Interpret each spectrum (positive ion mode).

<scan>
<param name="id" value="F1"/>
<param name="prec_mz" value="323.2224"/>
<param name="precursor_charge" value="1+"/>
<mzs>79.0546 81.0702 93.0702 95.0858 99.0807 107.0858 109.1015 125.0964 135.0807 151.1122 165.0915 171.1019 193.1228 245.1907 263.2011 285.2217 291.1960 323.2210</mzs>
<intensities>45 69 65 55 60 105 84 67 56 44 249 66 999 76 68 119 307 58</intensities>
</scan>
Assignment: Likely formula C19H30O4 ([M+H]+, ion C19H31O4+). tR 10.8 min.
Annotated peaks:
323.2210: C19H31O4+ precursor
291.1960: C18H27O3+
263.2011: C17H27O2+
245.1907: C17H25O+
193.1228: C12H17O2+
171.1019: C9H15O3+
165.0915: C10H13O2+
151.1122: C10H15O+
135.0807: C9H11O+
125.0964: C8H13O+
109.1015: C8H13+
107.0858: C8H11+
99.0807: C6H11O+
95.0858: C7H11+
93.0702: C7H9+
81.0702: C6H9+
79.0546: C6H7+

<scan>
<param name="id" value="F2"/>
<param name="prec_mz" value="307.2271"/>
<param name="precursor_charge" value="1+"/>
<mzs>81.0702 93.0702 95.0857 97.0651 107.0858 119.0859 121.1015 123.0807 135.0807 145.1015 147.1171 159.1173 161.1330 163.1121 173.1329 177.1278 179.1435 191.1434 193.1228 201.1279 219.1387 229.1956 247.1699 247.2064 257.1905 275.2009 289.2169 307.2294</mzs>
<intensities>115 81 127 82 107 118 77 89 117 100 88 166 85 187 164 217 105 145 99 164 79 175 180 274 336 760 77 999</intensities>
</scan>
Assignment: No annotation. tR 10.6 min.

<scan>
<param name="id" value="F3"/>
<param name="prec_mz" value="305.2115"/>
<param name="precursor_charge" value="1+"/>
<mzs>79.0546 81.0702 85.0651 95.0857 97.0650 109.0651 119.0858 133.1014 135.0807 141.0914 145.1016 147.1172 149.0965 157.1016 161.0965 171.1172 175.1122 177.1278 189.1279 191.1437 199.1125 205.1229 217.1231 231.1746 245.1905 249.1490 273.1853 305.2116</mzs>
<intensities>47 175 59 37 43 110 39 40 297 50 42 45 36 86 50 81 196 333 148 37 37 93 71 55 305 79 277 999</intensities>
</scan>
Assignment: Composition C19H29O3+; not identified further. tR 10.8 min.
Annotated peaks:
305.2116: C19H29O3+ precursor
273.1853: C18H25O2+
249.1490: C15H21O3+
245.1905: C17H25O+
231.1746: C16H23O+
217.1231: C14H17O2+
205.1229: C13H17O2+
191.1437: C13H19O+
189.1279: C13H17O+
177.1278: C12H17O+
175.1122: C12H15O+
171.1172: C13H15+
161.0965: C11H13O+
157.1016: C12H13+
149.0965: C10H13O+
147.1172: C11H15+
145.1016: C11H13+
141.0914: C8H13O2+
135.0807: C9H11O+
133.1014: C10H13+
119.0858: C9H11+
109.0651: C7H9O+
97.0650: C6H9O+
95.0857: C7H11+
85.0651: C5H9O+
81.0702: C6H9+
79.0546: C6H7+

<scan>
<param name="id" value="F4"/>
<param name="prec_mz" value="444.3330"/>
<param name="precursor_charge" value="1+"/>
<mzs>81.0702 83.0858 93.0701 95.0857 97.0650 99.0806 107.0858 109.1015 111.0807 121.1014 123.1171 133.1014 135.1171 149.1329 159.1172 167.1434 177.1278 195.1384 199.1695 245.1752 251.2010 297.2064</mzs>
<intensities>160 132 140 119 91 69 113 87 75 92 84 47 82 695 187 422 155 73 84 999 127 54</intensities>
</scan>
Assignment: Composition C24H46NO6+; not identified further. tR 10.8 min.
Annotated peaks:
297.2064: C17H29O4+
251.2010: C16H27O2+
245.1752: C13H25O4+
199.1695: C12H23O2+
195.1384: C12H19O2+
177.1278: C12H17O+
167.1434: C11H19O+
159.1172: C12H15+
149.1329: C11H17+
135.1171: C10H15+
133.1014: C10H13+
123.1171: C9H15+
121.1014: C9H13+
111.0807: C7H11O+
109.1015: C8H13+
107.0858: C8H11+
99.0806: C6H11O+
97.0650: C6H9O+
95.0857: C7H11+
93.0701: C7H9+
83.0858: C6H11+
81.0702: C6H9+

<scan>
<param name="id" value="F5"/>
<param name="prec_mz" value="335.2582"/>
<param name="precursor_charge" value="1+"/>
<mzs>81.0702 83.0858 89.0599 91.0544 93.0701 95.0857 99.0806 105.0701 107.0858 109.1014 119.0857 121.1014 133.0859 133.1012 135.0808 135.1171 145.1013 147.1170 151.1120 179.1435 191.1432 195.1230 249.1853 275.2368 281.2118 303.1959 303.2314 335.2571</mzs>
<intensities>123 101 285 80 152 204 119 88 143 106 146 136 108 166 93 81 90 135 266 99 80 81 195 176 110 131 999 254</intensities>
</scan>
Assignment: Composition C21H35O3+; not identified further. tR 10.3 min.
Annotated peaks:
335.2571: C21H35O3+ precursor
303.2314: C20H31O2+
281.2118: C17H29O3+
275.2368: C19H31O+
249.1853: C16H25O2+
191.1432: C13H19O+
179.1435: C12H19O+
151.1120: C10H15O+
147.1170: C11H15+
145.1013: C11H13+
135.1171: C10H15+
135.0808: C9H11O+
133.1012: C10H13+
121.1014: C9H13+
119.0857: C9H11+
109.1014: C8H13+
107.0858: C8H11+
105.0701: C8H9+
99.0806: C6H11O+
95.0857: C7H11+
93.0701: C7H9+
91.0544: C7H7+
83.0858: C6H11+
81.0702: C6H9+

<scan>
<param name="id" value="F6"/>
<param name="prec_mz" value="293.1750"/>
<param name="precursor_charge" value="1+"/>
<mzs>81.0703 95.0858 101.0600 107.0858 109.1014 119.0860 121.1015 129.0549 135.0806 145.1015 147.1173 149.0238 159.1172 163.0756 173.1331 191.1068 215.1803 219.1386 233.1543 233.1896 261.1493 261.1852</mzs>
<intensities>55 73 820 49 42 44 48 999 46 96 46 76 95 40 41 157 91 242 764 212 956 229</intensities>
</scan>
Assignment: Likely formula C17H24O4 ([M+H]+, ion C17H25O4+). tR 10.6 min.
Possible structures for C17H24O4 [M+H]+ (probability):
COC(=O)CCCC(=O)c1cc(C(C)C)c(OC)cc1C, p=0.11
methyl 5-(4-ethoxy-2,3,6-trimethylphenyl)-5-oxopentanoate, CCOc1cc(C)c(C(=O)CCCC(=O)OC)c(C)c1C, p=0.06
other, p=0.83
Annotated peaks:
261.1493: C16H21O3+
233.1543: C15H21O2+
219.1386: C14H19O2+
215.1803: C16H23+
191.1068: C12H15O2+
173.1331: C13H17+
163.0756: C10H11O2+
159.1172: C12H15+
149.0238: C8H5O3+
147.1173: C11H15+
145.1015: C11H13+
135.0806: C9H11O+
129.0549: C6H9O3+
121.1015: C9H13+
119.0860: C9H11+
109.1014: C8H13+
107.0858: C8H11+
101.0600: C5H9O2+
95.0858: C7H11+
81.0703: C6H9+

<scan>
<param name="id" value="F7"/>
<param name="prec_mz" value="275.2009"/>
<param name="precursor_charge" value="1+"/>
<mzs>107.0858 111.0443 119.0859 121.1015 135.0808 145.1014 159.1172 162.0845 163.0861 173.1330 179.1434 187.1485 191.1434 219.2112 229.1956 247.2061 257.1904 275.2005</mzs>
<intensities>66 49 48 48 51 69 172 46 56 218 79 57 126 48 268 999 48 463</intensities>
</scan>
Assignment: Composition C18H27O2+; not identified further. tR 10.7 min.
Annotated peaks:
275.2005: C18H27O2+ precursor
257.1904: C18H25O+
247.2061: C17H27O+
229.1956: C17H25+
219.2112: C16H27+
191.1434: C13H19O+
187.1485: C14H19+
179.1434: C12H19O+
173.1330: C13H17+
159.1172: C12H15+
145.1014: C11H13+
135.0808: C9H11O+
121.1015: C9H13+
119.0859: C9H11+
111.0443: C6H7O2+
107.0858: C8H11+

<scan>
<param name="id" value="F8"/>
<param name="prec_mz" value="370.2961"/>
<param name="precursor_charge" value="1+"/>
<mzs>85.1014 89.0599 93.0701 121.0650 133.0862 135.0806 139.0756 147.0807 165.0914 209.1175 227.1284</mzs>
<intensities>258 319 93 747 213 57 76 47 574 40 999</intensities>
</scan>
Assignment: Likely formula C21H36O4 ([M+NH4]+, ion C21H40NO4+). Likely class: Phenol ethers. tR 10.7 min.
Possible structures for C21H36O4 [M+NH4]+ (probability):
CCCCCCC(C)(C)c1ccc(OCCOCCOCCO)cc1, p=0.29
other, p=0.71
Annotated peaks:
227.1284: C12H19O4+
165.0914: C10H13O2+
147.0807: C10H11O+
139.0756: C8H11O2+
135.0806: C9H11O+
121.0650: C8H9O+
93.0701: C7H9+
85.1014: C6H13+

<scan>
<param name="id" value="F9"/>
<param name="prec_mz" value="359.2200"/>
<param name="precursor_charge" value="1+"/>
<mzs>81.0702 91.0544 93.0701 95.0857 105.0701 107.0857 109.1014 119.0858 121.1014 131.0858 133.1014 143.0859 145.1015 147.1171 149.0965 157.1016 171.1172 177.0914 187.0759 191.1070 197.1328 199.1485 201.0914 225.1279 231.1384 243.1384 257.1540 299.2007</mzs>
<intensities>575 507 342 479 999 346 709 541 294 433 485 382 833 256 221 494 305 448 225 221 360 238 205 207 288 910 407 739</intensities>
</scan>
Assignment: Composition C22H31O4+; not identified further. tR 10.5 min.
Annotated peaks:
299.2007: C20H27O2+
257.1540: C17H21O2+
243.1384: C16H19O2+
231.1384: C15H19O2+
225.1279: C16H17O+
201.0914: C13H13O2+
199.1485: C15H19+
197.1328: C15H17+
191.1070: C12H15O2+
187.0759: C12H11O2+
177.0914: C11H13O2+
171.1172: C13H15+
157.1016: C12H13+
149.0965: C10H13O+
147.1171: C11H15+
145.1015: C11H13+
143.0859: C11H11+
133.1014: C10H13+
131.0858: C10H11+
121.1014: C9H13+
119.0858: C9H11+
109.1014: C8H13+
107.0857: C8H11+
105.0701: C8H9+
95.0857: C7H11+
93.0701: C7H9+
91.0544: C7H7+
81.0702: C6H9+

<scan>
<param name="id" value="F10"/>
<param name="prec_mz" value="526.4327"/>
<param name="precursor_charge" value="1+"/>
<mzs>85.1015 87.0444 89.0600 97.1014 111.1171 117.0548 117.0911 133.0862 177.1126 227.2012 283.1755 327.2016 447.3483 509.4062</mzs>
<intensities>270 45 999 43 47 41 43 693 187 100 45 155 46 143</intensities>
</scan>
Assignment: Likely formula C27H56O8 ([M+NH4]+, ion C27H60NO8+). tR 10.9 min.
Possible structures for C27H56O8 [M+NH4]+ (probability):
CCCCCCCCCCCCCOCCOCCOCCOCCOCCOCCOCCO, p=0.19
CCCCCCCCCCCC(C)OCCOCCOCCOCCOCCOCCOCCO (in silico), p=0.10
other, p=0.71
Annotated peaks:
509.4062: C27H57O8+
327.2016: C14H31O8+
283.1755: C12H27O7+
227.2012: C14H27O2+
117.0911: C6H13O2+
117.0548: C5H9O3+
111.1171: C8H15+
97.1014: C7H13+
87.0444: C4H7O2+
85.1015: C6H13+

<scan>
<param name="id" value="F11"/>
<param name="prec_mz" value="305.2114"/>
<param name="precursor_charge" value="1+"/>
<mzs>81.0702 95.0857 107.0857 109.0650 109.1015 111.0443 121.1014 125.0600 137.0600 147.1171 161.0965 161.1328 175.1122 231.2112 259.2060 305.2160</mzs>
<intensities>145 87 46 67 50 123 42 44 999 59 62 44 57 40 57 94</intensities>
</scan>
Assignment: Composition C19H29O3+; not identified further. tR 10.5 min.
Annotated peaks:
259.2060: C18H27O+
231.2112: C17H27+
175.1122: C12H15O+
161.1328: C12H17+
161.0965: C11H13O+
147.1171: C11H15+
137.0600: C8H9O2+
125.0600: C7H9O2+
121.1014: C9H13+
111.0443: C6H7O2+
109.1015: C8H13+
109.0650: C7H9O+
107.0857: C8H11+
95.0857: C7H11+
81.0702: C6H9+

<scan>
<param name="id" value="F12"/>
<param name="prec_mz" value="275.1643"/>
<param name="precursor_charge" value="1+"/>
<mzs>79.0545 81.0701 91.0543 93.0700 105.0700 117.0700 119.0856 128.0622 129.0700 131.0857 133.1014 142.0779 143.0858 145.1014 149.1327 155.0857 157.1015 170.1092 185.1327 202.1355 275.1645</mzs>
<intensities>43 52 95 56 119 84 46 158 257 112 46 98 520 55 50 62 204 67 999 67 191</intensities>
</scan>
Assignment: Composition C17H23O3+; not identified further. tR 10.4 min.
Annotated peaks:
275.1645: C17H23O3+ precursor
185.1327: C14H17+
157.1015: C12H13+
155.0857: C12H11+
149.1327: C11H17+
145.1014: C11H13+
143.0858: C11H11+
133.1014: C10H13+
131.0857: C10H11+
129.0700: C10H9+
128.0622: C10H8+•
119.0856: C9H11+
117.0700: C9H9+
105.0700: C8H9+
93.0700: C7H9+
91.0543: C7H7+
81.0701: C6H9+
79.0545: C6H7+

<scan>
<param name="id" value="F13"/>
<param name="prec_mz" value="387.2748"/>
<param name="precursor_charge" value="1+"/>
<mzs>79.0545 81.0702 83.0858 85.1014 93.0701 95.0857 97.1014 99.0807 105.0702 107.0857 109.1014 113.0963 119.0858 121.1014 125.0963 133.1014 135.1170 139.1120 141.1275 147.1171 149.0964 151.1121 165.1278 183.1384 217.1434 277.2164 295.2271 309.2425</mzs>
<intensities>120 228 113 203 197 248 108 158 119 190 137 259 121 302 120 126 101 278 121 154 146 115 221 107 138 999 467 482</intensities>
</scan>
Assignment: Composition C21H39O6+; not identified further. tR 10.4 min.
Annotated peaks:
309.2425: C19H33O3+
295.2271: C18H31O3+
277.2164: C18H29O2+
217.1434: C11H21O4+
183.1384: C11H19O2+
165.1278: C11H17O+
151.1121: C10H15O+
149.0964: C10H13O+
147.1171: C11H15+
141.1275: C9H17O+
139.1120: C9H15O+
135.1170: C10H15+
133.1014: C10H13+
125.0963: C8H13O+
121.1014: C9H13+
119.0858: C9H11+
113.0963: C7H13O+
109.1014: C8H13+
107.0857: C8H11+
105.0702: C8H9+
99.0807: C6H11O+
97.1014: C7H13+
95.0857: C7H11+
93.0701: C7H9+
85.1014: C6H13+
83.0858: C6H11+
81.0702: C6H9+
79.0545: C6H7+

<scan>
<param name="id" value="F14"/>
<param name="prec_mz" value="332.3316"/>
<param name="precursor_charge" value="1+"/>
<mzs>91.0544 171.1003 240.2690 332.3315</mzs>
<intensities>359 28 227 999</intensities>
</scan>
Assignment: [M]+ of C23H42N: Benzyl-dimethyl-tetradecylammonium, CCCCCCCCCCCCCC[N+](C)(C)Cc1ccccc1, or an isomer much like it. tR 10.4 min.
Possible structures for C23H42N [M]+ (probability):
Benzyl-dimethyl-tetradecylammonium, CCCCCCCCCCCCCC[N+](C)(C)Cc1ccccc1, p=0.93
other, p=0.07
Annotated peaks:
332.3315: C23H42N+ precursor
240.2690: C16H34N+
91.0544: C7H7+

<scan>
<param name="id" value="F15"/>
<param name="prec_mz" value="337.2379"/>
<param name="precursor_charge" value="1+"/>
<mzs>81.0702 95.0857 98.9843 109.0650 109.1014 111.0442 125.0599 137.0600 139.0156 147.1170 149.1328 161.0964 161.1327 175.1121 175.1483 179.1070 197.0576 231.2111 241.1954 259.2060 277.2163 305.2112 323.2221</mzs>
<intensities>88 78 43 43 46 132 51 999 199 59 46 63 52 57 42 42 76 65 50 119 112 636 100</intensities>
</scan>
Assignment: Likely formula C20H32O4 ([M+H]+, ion C20H33O4+). tR 10.5 min.
Annotated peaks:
323.2221: C19H31O4+
305.2112: C19H29O3+
277.2163: C18H29O2+
259.2060: C18H27O+
241.1954: C18H25+
231.2111: C17H27+
179.1070: C11H15O2+
175.1483: C13H19+
175.1121: C12H15O+
161.1327: C12H17+
161.0964: C11H13O+
149.1328: C11H17+
147.1170: C11H15+
137.0600: C8H9O2+
125.0599: C7H9O2+
111.0442: C6H7O2+
109.1014: C8H13+
109.0650: C7H9O+
95.0857: C7H11+
81.0702: C6H9+

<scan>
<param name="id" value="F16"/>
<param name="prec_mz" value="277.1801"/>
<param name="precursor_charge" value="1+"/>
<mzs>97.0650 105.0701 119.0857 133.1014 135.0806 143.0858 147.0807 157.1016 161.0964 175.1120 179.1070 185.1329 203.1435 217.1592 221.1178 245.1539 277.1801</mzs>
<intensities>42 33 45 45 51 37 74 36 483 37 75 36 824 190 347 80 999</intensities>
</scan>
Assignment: Composition C17H25O3+; not identified further. tR 10.5 min.
Annotated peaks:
277.1801: C17H25O3+ precursor
245.1539: C16H21O2+
221.1178: C13H17O3+
217.1592: C15H21O+
203.1435: C14H19O+
185.1329: C14H17+
179.1070: C11H15O2+
175.1120: C12H15O+
161.0964: C11H13O+
157.1016: C12H13+
147.0807: C10H11O+
143.0858: C11H11+
135.0806: C9H11O+
133.1014: C10H13+
119.0857: C9H11+
105.0701: C8H9+
97.0650: C6H9O+

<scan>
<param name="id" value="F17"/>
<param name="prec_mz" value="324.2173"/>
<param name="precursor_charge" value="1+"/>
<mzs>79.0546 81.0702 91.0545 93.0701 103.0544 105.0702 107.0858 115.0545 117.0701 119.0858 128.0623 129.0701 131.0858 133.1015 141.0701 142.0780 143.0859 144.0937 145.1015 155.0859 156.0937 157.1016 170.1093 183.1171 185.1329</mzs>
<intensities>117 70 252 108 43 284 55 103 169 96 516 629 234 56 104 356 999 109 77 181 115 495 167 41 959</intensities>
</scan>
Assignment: Likely formula C18H26O4 ([M+NH4]+, ion C18H30NO4+). tR 10.4 min.
Annotated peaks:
170.1093: C13H14+•
157.1016: C12H13+
156.0937: C12H12+•
155.0859: C12H11+
145.1015: C11H13+
144.0937: C11H12+•
143.0859: C11H11+
142.0780: C11H10+•
141.0701: C11H9+
133.1015: C10H13+
131.0858: C10H11+
129.0701: C10H9+
128.0623: C10H8+•
119.0858: C9H11+
117.0701: C9H9+
115.0545: C9H7+
107.0858: C8H11+
105.0702: C8H9+
103.0544: C8H7+
93.0701: C7H9+
91.0545: C7H7+
81.0702: C6H9+
79.0546: C6H7+

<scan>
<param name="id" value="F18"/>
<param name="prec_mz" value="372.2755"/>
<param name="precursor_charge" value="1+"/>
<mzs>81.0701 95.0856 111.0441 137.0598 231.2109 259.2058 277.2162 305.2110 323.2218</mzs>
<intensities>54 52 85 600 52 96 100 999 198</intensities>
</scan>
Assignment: Composition C20H38NO5+; not identified further. tR 10.5 min.
Annotated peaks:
323.2218: C19H31O4+
305.2110: C19H29O3+
277.2162: C18H29O2+
259.2058: C18H27O+
231.2109: C17H27+
137.0598: C8H9O2+
111.0441: C6H7O2+
95.0856: C7H11+
81.0701: C6H9+

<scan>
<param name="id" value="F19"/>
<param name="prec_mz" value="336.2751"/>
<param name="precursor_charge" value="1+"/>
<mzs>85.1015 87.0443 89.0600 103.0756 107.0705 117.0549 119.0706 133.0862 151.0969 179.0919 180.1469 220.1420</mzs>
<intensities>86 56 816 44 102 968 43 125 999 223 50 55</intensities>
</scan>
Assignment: Likely formula C17H34O5 ([M+NH4]+, ion C17H38NO5+). tR 10.8 min.
Possible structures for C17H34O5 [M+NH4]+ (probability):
methyl 2-[2-(2-decoxyethoxy)ethoxy]acetate, CCCCCCCCCCOCCOCCOCC(=O)OC, p=0.22
other, p=0.78
Annotated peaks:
179.0919: C7H15O5+
151.0969: C6H15O4+
119.0706: C5H11O3+
117.0549: C5H9O3+
107.0705: C4H11O3+
103.0756: C5H11O2+
87.0443: C4H7O2+
85.1015: C6H13+

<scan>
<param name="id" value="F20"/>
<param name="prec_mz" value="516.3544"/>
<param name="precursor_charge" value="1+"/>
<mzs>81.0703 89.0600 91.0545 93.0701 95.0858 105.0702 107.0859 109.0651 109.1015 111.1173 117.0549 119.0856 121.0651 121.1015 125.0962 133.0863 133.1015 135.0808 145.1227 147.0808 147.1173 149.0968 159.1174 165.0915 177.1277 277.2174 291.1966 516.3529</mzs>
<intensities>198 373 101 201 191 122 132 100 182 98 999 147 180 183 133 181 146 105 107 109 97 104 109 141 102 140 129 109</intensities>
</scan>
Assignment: Likely formula C27H46O8 ([M+NH4]+, ion C27H50NO8+). tR 10.8 min.
Annotated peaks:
516.3529: C27H50NO8+ precursor
277.2174: C18H29O2+
177.1277: C12H17O+
165.0915: C10H13O2+
159.1174: C12H15+
149.0968: C10H13O+
147.1173: C11H15+
147.0808: C10H11O+
145.1227: C8H17O2+
135.0808: C9H11O+
133.1015: C10H13+
125.0962: C8H13O+
121.1015: C9H13+
121.0651: C8H9O+
119.0856: C9H11+
117.0549: C5H9O3+
111.1173: C8H15+
109.1015: C8H13+
109.0651: C7H9O+
107.0859: C8H11+
105.0702: C8H9+
95.0858: C7H11+
93.0701: C7H9+
91.0545: C7H7+
81.0703: C6H9+

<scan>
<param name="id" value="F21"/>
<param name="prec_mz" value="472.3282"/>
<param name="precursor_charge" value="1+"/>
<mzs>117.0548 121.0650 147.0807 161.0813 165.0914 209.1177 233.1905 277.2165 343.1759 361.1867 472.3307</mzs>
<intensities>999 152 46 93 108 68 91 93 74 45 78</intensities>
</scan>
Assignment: Likely formula C25H42O7 ([M+NH4]+, ion C25H46NO7+). tR 10.7 min.
Possible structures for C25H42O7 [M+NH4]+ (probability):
COC(=O)COCCOCCOCCOCCOc1ccc(C(C)(C)CC(C)(C)C)cc1 (in silico), p=0.21
CCCCCCCCc1ccc(OCCOCCOCCOCCOCC(=O)OC)cc1, p=0.04
other, p=0.75
Annotated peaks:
472.3307: C25H46NO7+ precursor
343.1759: C17H27O7+
277.2165: C18H29O2+
233.1905: C16H25O+
209.1177: C12H17O3+
165.0914: C10H13O2+
161.0813: C7H13O4+
147.0807: C10H11O+
121.0650: C8H9O+
117.0548: C5H9O3+

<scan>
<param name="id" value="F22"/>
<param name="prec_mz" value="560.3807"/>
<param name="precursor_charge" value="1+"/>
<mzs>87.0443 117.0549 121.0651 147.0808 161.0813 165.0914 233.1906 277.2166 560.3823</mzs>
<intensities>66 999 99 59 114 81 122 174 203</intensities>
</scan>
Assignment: Likely formula C29H50O9 ([M+NH4]+, ion C29H54NO9+). Likely class: Benzene and substituted derivatives. tR 10.7 min.
Possible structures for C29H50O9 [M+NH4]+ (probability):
COC(=O)COCCOCCOCCOCCOCCOCCOc1ccc(C(C)(C)CC(C)(C)C)cc1 (in silico), p=0.22
CCCCCCCCc1ccc(OCCOCCOCCOCCOCCOCCOCC(=O)OC)cc1, p=0.04
other, p=0.74
Annotated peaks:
560.3823: C29H54NO9+ precursor
277.2166: C18H29O2+
233.1906: C16H25O+
165.0914: C10H13O2+
161.0813: C7H13O4+
147.0808: C10H11O+
121.0651: C8H9O+
117.0549: C5H9O3+
87.0443: C4H7O2+

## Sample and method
Source given for the study: environmental samples
Instrument: Q Exactive
Study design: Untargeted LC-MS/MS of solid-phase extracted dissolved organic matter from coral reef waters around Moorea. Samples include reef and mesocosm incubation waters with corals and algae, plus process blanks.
Setting: coral reef, Moorea
Material: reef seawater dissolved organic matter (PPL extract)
Extract: solid-phase extraction (PPL)
Data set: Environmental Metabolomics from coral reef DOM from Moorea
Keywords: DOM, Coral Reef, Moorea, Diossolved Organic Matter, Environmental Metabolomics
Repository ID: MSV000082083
